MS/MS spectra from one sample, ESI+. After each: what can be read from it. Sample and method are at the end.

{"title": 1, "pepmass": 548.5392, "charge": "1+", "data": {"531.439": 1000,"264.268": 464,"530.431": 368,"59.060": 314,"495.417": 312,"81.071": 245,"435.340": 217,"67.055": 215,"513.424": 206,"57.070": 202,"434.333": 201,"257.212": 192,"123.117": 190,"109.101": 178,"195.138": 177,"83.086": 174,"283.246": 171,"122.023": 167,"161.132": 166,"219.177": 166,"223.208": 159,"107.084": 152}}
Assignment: ceramide; Cer 18:1;O2/18:0; C36H71NO3; [M+H-H2O]+. Double-bond positions are not determined. RT 59 s.
Assigned peaks: 57.070 C4H9+ | 67.055 C5H7+ | 81.071 C6H9+ | 83.086 C6H11+ | 109.101 C8H13+ | 123.117 C9H15+ | 161.132 C12H17+ | 195.138 C12H19O2+ | 264.268 C18H34N+

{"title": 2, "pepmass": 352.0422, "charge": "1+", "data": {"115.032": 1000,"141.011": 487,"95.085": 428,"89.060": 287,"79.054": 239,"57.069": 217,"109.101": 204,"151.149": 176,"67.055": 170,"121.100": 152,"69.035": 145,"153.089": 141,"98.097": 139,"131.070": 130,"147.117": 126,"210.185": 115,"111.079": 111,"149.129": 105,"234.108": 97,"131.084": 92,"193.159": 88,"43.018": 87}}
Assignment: Meloxicam, Cc1cnc(NC(=O)C2=C(O)c3ccccc3S(=O)(=O)N2C)s1; C14H13N3O4S2, [M+H]+. No standard was run. RT 60 s.
Assigned peaks: 43.018 C2H3O+ | 57.069 C4H9+ | 67.055 C5H7+ | 69.035 C4H5O+ | 79.054 C6H7+ | 115.032 C4H7N2S+ (*Nc1ncc(C)s1) | 141.011 C5H5N2OS+ (*C(=O)Nc1ncc(C)s1)
Structure candidates for C14H13N3O4S2 [M+H]+, most likely first: Meloxicam, Cc1cnc(NC(=O)C2=C(O)c3ccccc3S(=O)(=O)N2C)s1 1.00 | other 0.00

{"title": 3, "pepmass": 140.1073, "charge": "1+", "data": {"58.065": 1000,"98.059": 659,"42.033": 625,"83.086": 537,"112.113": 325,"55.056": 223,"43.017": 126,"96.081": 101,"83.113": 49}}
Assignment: Composition C8H14NO+; not identified further. RT 84 s.
Assigned peaks: 42.033 C2H4N+ loss of C6H10O | 43.017 C2H3O+ loss of C6H11N | 58.065 C3H8N+ loss of C5H6O | 83.086 C6H11+ loss of C2H3NO | 96.081 C6H10N+ loss of C2H4O | 98.059 C5H8NO+ loss of C3H6 | 112.113 C7H14N+ loss of CO

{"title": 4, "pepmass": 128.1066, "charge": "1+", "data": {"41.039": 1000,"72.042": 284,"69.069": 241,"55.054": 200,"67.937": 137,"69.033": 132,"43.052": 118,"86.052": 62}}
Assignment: Composition C7H14NO+; not identified further. RT 91 s.
Assigned peaks: 41.039 C3H5+ loss of C4H9NO | 55.054 C4H7+ loss of C3H7NO | 69.033 C4H5O+ loss of C3H9N | 69.069 C5H9+ loss of C2H5NO

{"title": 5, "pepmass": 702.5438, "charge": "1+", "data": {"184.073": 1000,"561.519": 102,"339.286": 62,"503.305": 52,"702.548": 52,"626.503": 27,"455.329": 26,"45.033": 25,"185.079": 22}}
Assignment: The ion is best explained as C39H77NO7P+. RT 255 s.
Assigned peaks: 184.073 C5H15NO4P+ | 339.286 C21H39O3+ | 561.519 C37H69O3+ loss of C2H8NO4P | 702.548 C39H77NO7P+ (precursor)

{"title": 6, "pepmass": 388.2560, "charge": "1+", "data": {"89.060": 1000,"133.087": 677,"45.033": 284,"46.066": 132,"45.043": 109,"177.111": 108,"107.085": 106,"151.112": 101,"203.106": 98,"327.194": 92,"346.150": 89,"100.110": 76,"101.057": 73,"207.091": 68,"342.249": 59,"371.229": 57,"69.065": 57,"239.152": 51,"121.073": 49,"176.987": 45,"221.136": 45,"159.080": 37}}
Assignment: Composition C16H38NO9+; not identified further. RT 1304 s.
Assigned peaks: 45.033 C2H5O+ | 89.060 C4H9O2+ | 107.085 C8H11+ | 151.112 C10H15O+ | 177.111 C8H17O4+ | 203.106 C13H15O2+ loss of C3H23NO7 | 371.229 C16H35O9+ loss of NH3

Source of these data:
Sample origin: Homo sapiens
MS platform: 6545 Q-TOF LC/MS
Dose: 2 uL injection
Title: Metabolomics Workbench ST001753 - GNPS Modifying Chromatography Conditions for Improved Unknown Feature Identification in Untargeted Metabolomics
